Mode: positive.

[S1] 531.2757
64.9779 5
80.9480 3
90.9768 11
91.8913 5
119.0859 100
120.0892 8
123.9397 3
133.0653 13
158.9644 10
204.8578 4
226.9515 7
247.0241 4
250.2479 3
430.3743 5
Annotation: No annotation. Retention time: 402 s.

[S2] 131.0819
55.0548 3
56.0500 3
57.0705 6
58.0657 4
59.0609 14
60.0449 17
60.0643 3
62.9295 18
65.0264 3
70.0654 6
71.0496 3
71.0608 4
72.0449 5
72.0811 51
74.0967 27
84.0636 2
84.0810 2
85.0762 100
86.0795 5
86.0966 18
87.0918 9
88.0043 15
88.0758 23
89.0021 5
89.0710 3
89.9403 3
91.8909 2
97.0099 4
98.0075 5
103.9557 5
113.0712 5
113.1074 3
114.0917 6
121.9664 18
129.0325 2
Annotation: C5H11N2O2+; most likely C5H10N2O2 as [M+H]+. No structure assigned. Estimated probability 0.94. Retention time: 440 s.
Annotated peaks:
113.0712 C5H9N2O+ (H2O lost)
88.0758 C4H10NO+ (HNCO lost)
87.0918 C4H11N2+ (CO2 lost)
85.0762 C4H9N2+ (CH2O2 lost)
72.0811 C4H10N+ (CHNO2 lost)
72.0449 C3H6NO+ (C2H5NO lost)
71.0608 C3H7N2+ (C2H4O2 lost)
70.0654 C4H8N+ (CH3NO2 lost)
60.0449 C2H6NO+ (C3H5NO lost)
59.0609 C2H7N2+ (C3H4O2 lost)
58.0657 C3H8N+ (C2H3NO2 lost)
57.0705 C4H9+ (CH2N2O2 lost)

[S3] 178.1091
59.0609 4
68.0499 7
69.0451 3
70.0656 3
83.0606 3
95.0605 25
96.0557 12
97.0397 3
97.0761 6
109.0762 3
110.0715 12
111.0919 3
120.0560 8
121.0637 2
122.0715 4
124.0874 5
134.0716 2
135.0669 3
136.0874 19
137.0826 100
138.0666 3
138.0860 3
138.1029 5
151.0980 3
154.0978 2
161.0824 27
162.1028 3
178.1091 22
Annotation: Ion formula C8H12N5+; adduct and structure open. Estimated probability 1.00. Retention time: 447 s.
Annotated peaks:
178.1091 C8H12N5+ precursor
161.0824 C8H9N4+ (NH3 lost)
138.1029 C7H12N3+ (CN2 lost)
137.0826 C6H9N4+ (C2H3N lost)
136.0874 C7H10N3+ (CH2N2 lost)
124.0874 C6H10N3+ (C2H2N2 lost)
122.0715 C6H8N3+ (C2H4N2 lost)
120.0560 C6H6N3+ (C2H6N2 lost)
110.0715 C5H8N3+ (C3H4N2 lost)
97.0761 C5H9N2+ (C3H3N3 lost)
96.0557 C4H6N3+ (C4H6N2 lost)
95.0605 C5H7N2+ (C3H5N3 lost)
68.0499 C4H6N+
59.0609 C2H7N2+

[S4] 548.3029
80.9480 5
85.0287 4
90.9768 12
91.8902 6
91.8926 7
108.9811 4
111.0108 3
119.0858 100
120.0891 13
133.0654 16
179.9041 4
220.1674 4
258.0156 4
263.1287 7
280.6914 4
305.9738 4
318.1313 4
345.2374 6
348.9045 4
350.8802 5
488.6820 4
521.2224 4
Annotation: Not annotated. Retention time: 403 s.

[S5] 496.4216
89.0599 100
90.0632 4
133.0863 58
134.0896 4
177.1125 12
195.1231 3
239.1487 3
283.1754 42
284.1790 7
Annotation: C26H58NO7+; most likely C26H54O7 as [M+NH4]+. No structure assigned. Likely class: Organooxygen compounds. Estimated probability 0.91. Retention time: 395 s.
Chance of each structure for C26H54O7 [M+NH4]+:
3,6,9,12,15,18-Hexaoxadotriacontan-1-ol, CCCCCCCCCCCCCCOCCOCCOCCOCCOCCOCCO 0.30
CCCCCCCCCCCCC(C)OCCOCCOCCOCCOCCOCCO (in silico) 0.07
other 0.63
Annotated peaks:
283.1754 C12H27O7+

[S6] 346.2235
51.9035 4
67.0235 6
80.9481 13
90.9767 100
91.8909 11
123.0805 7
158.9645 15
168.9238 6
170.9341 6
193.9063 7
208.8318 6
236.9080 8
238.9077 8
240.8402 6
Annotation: Not annotated. Retention time: 429 s.

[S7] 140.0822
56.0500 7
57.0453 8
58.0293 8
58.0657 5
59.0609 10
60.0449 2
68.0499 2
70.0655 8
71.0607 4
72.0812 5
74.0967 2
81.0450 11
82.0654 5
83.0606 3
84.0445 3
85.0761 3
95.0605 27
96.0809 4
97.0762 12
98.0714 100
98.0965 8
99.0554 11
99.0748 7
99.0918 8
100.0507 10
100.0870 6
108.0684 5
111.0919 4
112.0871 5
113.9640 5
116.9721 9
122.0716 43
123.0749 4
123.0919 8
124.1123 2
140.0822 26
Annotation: C6H10N3O+; most likely C6H9N3O as [M+H]+. No structure assigned. Estimated probability 0.84. Retention time: 447 s.
Annotated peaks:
140.0822 C6H10N3O+ precursor
122.0716 C6H8N3+ (H2O lost)
112.0871 C5H10N3+ (CO lost)
100.0507 C3H6N3O+ (C3H4 lost)
99.0554 C4H7N2O+ (C2H3N lost)
98.0714 C4H8N3+ (C2H2O lost)
97.0762 C5H9N2+ (HNCO lost)
95.0605 C5H7N2+ (CH3NO lost)
82.0654 C5H8N+ (CH2N2O lost)
81.0450 C4H5N2+ (C2H5NO lost)
72.0812 C4H10N+ (C2N2O lost)
71.0607 C3H7N2+ (C3H3NO lost)
70.0655 C4H8N+ (C2H2N2O lost)
59.0609 C2H7N2+ (C4H3NO lost)
58.0657 C3H8N+ (C3H2N2O lost)
58.0293 C2H4NO+ (C4H6N2 lost)
57.0453 C2H5N2+ (C4H5NO lost)
56.0500 C3H6N+ (C3H4N2O lost)

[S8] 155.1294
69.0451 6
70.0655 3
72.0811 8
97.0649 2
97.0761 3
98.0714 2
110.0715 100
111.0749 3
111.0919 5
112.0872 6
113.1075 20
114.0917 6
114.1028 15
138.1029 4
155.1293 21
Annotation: Ion formula C7H15N4+; adduct and structure open. Estimated probability 1.00. Retention time: 421 s.
Annotated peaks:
155.1293 C7H15N4+ precursor
114.1028 C5H12N3+ (C2H3N lost)
113.1075 C6H13N2+ (CH2N2 lost)
112.0872 C5H10N3+ (C2H5N lost)
111.0919 C6H11N2+ (CH4N2 lost)
110.0715 C5H8N3+ (C2H7N lost)
72.0811 C4H10N+ (C3H5N3 lost)
69.0451 C3H5N2+ (C4H10N2 lost)

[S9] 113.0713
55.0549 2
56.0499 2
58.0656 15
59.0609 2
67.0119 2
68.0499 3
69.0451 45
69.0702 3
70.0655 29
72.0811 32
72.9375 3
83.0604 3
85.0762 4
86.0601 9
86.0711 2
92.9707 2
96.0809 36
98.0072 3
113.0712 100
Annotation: C5H9N2O+; most likely C5H8N2O as [M+H]+. No structure assigned. Estimated probability 0.97. Retention time: 382 s.
Chance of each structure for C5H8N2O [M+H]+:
morpholine-4-carbonitrile, N#CN1CCOCC1 0.46
OCCn1ccnc1 0.08
2,3,7,7a-tetrahydroimidazo[5,1-b][1,3]oxazole, C1=NCC2OCCN12 0.03
other 0.43
Annotated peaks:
113.0712 C5H9N2O+ precursor
86.0601 C4H8NO+ (HCN lost)
85.0762 C4H9N2+ (CO lost)
83.0604 C4H7N2+ (CH2O lost)
70.0655 C4H8N+ (HNCO lost)
69.0451 C3H5N2+ (C2H4O lost)
68.0499 C4H6N+ (CH3NO lost)
59.0609 C2H7N2+ (C3H2O lost)
58.0656 C3H8N+ (C2HNO lost)
56.0499 C3H6N+ (C2H3NO lost)
55.0549 C4H7+ (CH2N2O lost)

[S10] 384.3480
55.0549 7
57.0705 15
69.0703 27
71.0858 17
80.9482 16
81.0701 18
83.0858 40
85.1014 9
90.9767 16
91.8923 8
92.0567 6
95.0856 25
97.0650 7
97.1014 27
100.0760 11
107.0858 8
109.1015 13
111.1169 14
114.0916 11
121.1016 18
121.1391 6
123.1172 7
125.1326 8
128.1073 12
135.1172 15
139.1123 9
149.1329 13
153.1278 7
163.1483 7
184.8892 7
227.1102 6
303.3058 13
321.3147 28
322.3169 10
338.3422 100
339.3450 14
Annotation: C23H46NO3+; most likely C23H45NO3 as [M+H]+. No structure assigned. Estimated probability 0.96. Retention time: 422 s.
Annotated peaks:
338.3422 C22H44NO+ (CH2O2 lost)
321.3147 C22H41O+ (CH5NO2 lost)
303.3058 C22H39+ (CH7NO3 lost)
163.1483 C12H19+
153.1278 C10H17O+
149.1329 C11H17+
139.1123 C9H15O+
135.1172 C10H15+
128.1073 C7H14NO+
125.1326 C9H17+
123.1172 C9H15+
121.1016 C9H13+
114.0916 C6H12NO+
111.1169 C8H15+
109.1015 C8H13+
107.0858 C8H11+
100.0760 C5H10NO+
97.1014 C7H13+
97.0650 C6H9O+
95.0856 C7H11+
85.1014 C6H13+
83.0858 C6H11+
81.0701 C6H9+
71.0858 C5H11+
69.0703 C5H9+
57.0705 C4H9+
55.0549 C4H7+

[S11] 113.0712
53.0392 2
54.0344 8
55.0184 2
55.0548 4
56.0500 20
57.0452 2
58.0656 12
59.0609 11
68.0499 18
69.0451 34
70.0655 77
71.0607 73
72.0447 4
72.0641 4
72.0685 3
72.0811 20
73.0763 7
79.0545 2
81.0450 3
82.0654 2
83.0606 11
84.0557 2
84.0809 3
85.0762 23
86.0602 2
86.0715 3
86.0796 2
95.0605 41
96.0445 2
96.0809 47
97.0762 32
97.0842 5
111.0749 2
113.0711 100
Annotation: Ion formula C5H9N2O+; adduct and structure open. Estimated probability 1.00. Retention time: 445 s.
Annotated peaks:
113.0711 C5H9N2O+ precursor
95.0605 C5H7N2+ (H2O lost)
85.0762 C4H9N2+ (CO lost)
83.0606 C4H7N2+ (CH2O lost)
81.0450 C4H5N2+ (CH4O lost)
72.0447 C3H6NO+ (C2H3N lost)
71.0607 C3H7N2+ (C2H2O lost)
70.0655 C4H8N+ (HNCO lost)
69.0451 C3H5N2+ (C2H4O lost)
68.0499 C4H6N+ (CH3NO lost)
59.0609 C2H7N2+ (C3H2O lost)
58.0656 C3H8N+ (C2HNO lost)
56.0500 C3H6N+ (C2H3NO lost)
55.0548 C4H7+ (CH2N2O lost)
54.0344 C3H4N+ (C2H5NO lost)

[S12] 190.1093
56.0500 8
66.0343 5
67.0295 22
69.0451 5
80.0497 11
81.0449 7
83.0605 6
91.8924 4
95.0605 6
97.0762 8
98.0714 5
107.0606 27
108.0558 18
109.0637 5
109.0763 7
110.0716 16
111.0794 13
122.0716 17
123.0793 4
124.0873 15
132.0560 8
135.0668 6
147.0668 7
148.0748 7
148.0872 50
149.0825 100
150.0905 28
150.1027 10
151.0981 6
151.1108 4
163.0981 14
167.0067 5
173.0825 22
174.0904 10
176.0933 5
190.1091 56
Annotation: Ion formula C9H12N5+; adduct and structure open. Estimated probability 0.97. Retention time: 446 s.
Annotated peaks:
190.1091 C9H12N5+ precursor
176.0933 C8H10N5+ (CH2 lost)
173.0825 C9H9N4+ (NH3 lost)
163.0981 C8H11N4+ (HCN lost)
151.0981 C7H11N4+ (C2HN lost)
150.1027 C8H12N3+ (CN2 lost)
150.0905 C7H10N4+•
149.0825 C7H9N4+ (C2H3N lost)
148.0872 C8H10N3+ (CH2N2 lost)
147.0668 C7H7N4+ (C2H5N lost)
135.0668 C6H7N4+ (C3H5N lost)
132.0560 C7H6N3+ (C2H6N2 lost)
124.0873 C6H10N3+ (C3H2N2 lost)
122.0716 C6H8N3+ (C3H4N2 lost)
110.0716 C5H8N3+ (C4H4N2 lost)
109.0763 C6H9N2+ (C3H3N3 lost)
108.0558 C5H6N3+ (C4H6N2 lost)
107.0606 C6H7N2+ (C3H5N3 lost)
98.0714 C4H8N3+ (C5H4N2 lost)
97.0762 C5H9N2+ (C4H3N3 lost)
95.0605 C5H7N2+ (C4H5N3 lost)
83.0605 C4H7N2+
81.0449 C4H5N2+
80.0497 C5H6N+
69.0451 C3H5N2+
67.0295 C3H3N2+
66.0343 C4H4N+
56.0500 C3H6N+

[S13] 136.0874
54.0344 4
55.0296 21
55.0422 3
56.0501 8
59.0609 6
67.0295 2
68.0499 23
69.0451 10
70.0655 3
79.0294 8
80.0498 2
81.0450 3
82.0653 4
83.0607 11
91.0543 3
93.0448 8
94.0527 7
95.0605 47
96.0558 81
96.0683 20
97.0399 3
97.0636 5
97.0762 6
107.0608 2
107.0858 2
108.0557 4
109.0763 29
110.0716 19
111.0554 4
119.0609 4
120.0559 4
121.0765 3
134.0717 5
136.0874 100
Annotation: Ion formula C7H10N3+; adduct and structure open. Estimated probability 0.94. Retention time: 433 s.
Annotated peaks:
136.0874 C7H10N3+ precursor
120.0559 C6H6N3+ (CH4 lost)
119.0609 C7H7N2+ (NH3 lost)
110.0716 C5H8N3+ (C2H2 lost)
109.0763 C6H9N2+ (HCN lost)
108.0557 C5H6N3+ (C2H4 lost)
97.0762 C5H9N2+ (C2HN lost)
96.0558 C4H6N3+ (C3H4 lost)
95.0605 C5H7N2+ (C2H3N lost)
93.0448 C5H5N2+ (C2H5N lost)
83.0607 C4H7N2+ (C3H3N lost)
82.0653 C5H8N+ (C2H2N2 lost)
79.0294 C4H3N2+ (C3H7N lost)
69.0451 C3H5N2+ (C4H5N lost)
68.0499 C4H6N+ (C3H4N2 lost)
59.0609 C2H7N2+ (C5H3N lost)
56.0501 C3H6N+ (C4H4N2 lost)
55.0296 C2H3N2+ (C5H7N lost)
54.0344 C3H4N+ (C4H6N2 lost)

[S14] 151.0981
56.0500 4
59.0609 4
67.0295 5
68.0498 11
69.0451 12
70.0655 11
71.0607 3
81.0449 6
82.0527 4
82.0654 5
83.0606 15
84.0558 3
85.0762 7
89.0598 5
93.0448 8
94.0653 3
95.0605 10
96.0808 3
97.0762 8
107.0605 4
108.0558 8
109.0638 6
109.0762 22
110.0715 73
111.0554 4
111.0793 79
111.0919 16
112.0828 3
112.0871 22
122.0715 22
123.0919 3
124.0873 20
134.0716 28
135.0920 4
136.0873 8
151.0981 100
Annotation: Ion formula C7H11N4+; adduct and structure open. Estimated probability 0.99. Retention time: 442 s.
Annotated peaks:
151.0981 C7H11N4+ precursor
134.0716 C7H8N3+ (NH3 lost)
124.0873 C6H10N3+ (HCN lost)
122.0715 C6H8N3+ (CH3N lost)
112.0871 C5H10N3+ (C2HN lost)
111.0919 C6H11N2+ (CN2 lost)
110.0715 C5H8N3+ (C2H3N lost)
109.0762 C6H9N2+ (CH2N2 lost)
108.0558 C5H6N3+ (C2H5N lost)
107.0605 C6H7N2+ (CH4N2 lost)
97.0762 C5H9N2+ (C2H2N2 lost)
95.0605 C5H7N2+ (C2H4N2 lost)
94.0653 C6H8N+ (CH3N3 lost)
93.0448 C5H5N2+ (C2H6N2 lost)
85.0762 C4H9N2+ (C3H2N2 lost)
83.0606 C4H7N2+ (C3H4N2 lost)
82.0654 C5H8N+ (C2H3N3 lost)
81.0449 C4H5N2+ (C3H6N2 lost)
70.0655 C4H8N+ (C3H3N3 lost)
69.0451 C3H5N2+ (C4H6N2 lost)
68.0498 C4H6N+ (C3H5N3 lost)
67.0295 C3H3N2+ (C4H8N2 lost)
59.0609 C2H7N2+ (C5H4N2 lost)
56.0500 C3H6N+ (C4H5N3 lost)

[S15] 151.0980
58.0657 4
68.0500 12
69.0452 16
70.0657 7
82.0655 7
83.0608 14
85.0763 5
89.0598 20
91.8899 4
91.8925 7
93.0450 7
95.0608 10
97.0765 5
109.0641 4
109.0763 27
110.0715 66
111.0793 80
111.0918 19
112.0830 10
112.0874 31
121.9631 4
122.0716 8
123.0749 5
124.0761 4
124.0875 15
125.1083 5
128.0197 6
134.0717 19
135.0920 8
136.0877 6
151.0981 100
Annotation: Ion formula C7H11N4+; adduct and structure open. Estimated probability 0.99. Retention time: 420 s.
Annotated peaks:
151.0981 C7H11N4+ precursor
134.0717 C7H8N3+ (NH3 lost)
124.0875 C6H10N3+ (HCN lost)
122.0716 C6H8N3+ (CH3N lost)
112.0874 C5H10N3+ (C2HN lost)
111.0918 C6H11N2+ (CN2 lost)
110.0715 C5H8N3+ (C2H3N lost)
109.0763 C6H9N2+ (CH2N2 lost)
97.0765 C5H9N2+ (C2H2N2 lost)
95.0608 C5H7N2+ (C2H4N2 lost)
93.0450 C5H5N2+ (C2H6N2 lost)
85.0763 C4H9N2+ (C3H2N2 lost)
83.0608 C4H7N2+ (C3H4N2 lost)
82.0655 C5H8N+ (C2H3N3 lost)
70.0657 C4H8N+ (C3H3N3 lost)
69.0452 C3H5N2+ (C4H6N2 lost)
68.0500 C4H6N+ (C3H5N3 lost)
58.0657 C3H8N+ (C4H3N3 lost)

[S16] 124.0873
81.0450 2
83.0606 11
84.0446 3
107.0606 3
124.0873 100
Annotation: Ion formula C6H10N3+; adduct and structure open. Estimated probability 1.00. Retention time: 421 s.
Annotated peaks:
124.0873 C6H10N3+ precursor
107.0606 C6H7N2+ (NH3 lost)
83.0606 C4H7N2+ (C2H3N lost)
81.0450 C4H5N2+ (C2H5N lost)

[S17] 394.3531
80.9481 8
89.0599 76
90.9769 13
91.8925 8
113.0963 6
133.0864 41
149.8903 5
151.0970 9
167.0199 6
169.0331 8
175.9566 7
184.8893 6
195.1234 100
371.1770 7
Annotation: C21H48NO5+; most likely C21H44O5 as [M+NH4]+. No structure assigned. Likely class: Organooxygen compounds. Estimated probability 0.94. Retention time: 398 s.
Chance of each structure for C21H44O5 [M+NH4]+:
2-[2-[2-(2-tridecoxyethoxy)ethoxy]ethoxy]ethanol, CCCCCCCCCCCCCOCCOCCOCCOCCO 0.13
2-[2-[2-(2-tridecan-7-yloxyethoxy)ethoxy]ethoxy]ethanol, CCCCCCC(CCCCCC)OCCOCCOCCOCCO 0.06
CCCCCCCCCCCC(C)OCCOCCOCCOCCO (in silico) 0.04
other 0.77
Annotated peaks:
195.1234 C8H19O5+
151.0970 C6H15O4+
113.0963 C7H13O+

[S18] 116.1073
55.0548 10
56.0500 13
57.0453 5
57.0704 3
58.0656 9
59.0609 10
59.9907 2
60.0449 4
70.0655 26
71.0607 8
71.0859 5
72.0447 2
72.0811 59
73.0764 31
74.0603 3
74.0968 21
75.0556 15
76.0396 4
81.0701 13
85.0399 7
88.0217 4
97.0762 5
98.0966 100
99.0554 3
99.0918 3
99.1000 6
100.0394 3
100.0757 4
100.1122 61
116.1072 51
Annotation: Ion formula C6H14NO+; adduct and structure open. Estimated probability 1.00. Retention time: 452 s.
Annotated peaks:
116.1072 C6H14NO+ precursor
98.0966 C6H12N+ (H2O lost)
81.0701 C6H9+ (H2O + NH3 lost)
74.0968 C4H12N+ (C2H2O lost)
72.0811 C4H10N+ (C2H4O lost)
71.0859 C5H11+ (CH3NO lost)
70.0655 C4H8N+ (C2H6O lost)
60.0449 C2H6NO+ (C4H8 lost)
58.0656 C3H8N+ (C3H6O lost)
56.0500 C3H6N+ (C3H8O lost)
55.0548 C4H7+ (C2H7NO lost)

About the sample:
Sample origin: Homo sapiens
Acquired on: Q Exactive
Study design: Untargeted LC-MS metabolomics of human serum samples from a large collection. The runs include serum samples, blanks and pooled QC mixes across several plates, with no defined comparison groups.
Material: serum
Title: U19 T1000 Serum Untargeted Metabolomics
